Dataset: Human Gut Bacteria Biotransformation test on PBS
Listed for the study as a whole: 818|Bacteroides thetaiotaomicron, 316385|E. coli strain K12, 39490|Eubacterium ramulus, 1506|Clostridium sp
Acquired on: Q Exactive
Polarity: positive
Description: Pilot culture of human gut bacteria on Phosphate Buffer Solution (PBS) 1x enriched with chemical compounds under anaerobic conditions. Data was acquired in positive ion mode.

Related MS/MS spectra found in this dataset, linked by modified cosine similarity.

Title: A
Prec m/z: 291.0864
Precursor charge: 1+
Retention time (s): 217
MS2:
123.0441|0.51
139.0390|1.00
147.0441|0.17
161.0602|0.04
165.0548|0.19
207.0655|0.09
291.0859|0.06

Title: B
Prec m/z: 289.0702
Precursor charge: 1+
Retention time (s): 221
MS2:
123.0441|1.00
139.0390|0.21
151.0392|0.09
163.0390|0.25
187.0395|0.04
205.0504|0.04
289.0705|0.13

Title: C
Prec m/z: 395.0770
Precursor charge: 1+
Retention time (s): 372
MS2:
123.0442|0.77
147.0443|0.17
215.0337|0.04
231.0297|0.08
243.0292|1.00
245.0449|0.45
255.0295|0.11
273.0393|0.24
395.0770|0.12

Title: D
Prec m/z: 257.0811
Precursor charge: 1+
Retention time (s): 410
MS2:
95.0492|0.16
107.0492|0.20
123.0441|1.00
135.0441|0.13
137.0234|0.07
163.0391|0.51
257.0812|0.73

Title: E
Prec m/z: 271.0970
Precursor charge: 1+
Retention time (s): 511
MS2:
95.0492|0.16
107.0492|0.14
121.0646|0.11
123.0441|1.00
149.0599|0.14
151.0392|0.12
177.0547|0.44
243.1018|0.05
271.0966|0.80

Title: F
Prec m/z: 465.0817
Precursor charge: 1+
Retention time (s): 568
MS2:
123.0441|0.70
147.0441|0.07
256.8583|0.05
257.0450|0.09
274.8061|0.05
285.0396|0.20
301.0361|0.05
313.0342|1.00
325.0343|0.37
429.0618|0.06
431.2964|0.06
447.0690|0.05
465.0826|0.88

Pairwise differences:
A - B: 2.0162 (+H2)
C - A: 103.9906 (+C6O2)
F - A: 173.9953 (+C9H2O4)
B - D: 31.9891 (+O2)
E - D: 14.0160 (+CH2)

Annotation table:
A: [M+H]+ of epicatechin (C15H14O6); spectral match. Oc1cc(O)c2c(c1)OC(c1ccc(O)c(O)c1)C(O)C2 Alternative with the same formula: 3`,4,4`,5,7-Pentahydroxyflavan (Oc1cc(O)c2c(c1)OC(c1ccc(O)c(O)c1)CC2O). Class: Flavonoids.
B: Ion C15H13O6+, likely [M+H]+ of C15H12O6; structure open.
C: Composition C21H15O8+; not identified further.
F: Composition C24H17O10+; not identified further. Class: Flavonoids.
D: [M+H]+ of Dihydrodaidzein (C15H12O4); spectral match. O=C1c2ccc(O)cc2OCC1c1ccc(O)cc1. Class: Phenylpropanoids and polyketides > Isoflavonoids.
E: Peaks explained: 177.0547 C10H9O3+, 123.0441 C7H7O2+. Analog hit: Dihydrodaidzein | O=C1c2ccc(O)cc2OCC1c1ccc(O)cc1 | [M+H]+ | delta +14.0157 | +CH2. 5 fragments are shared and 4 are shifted. Formula C16H14O4, [M+H]+. Probably one more CH2 (methylated form or homolog); the site is not known. Treat the relationship as a lead only.
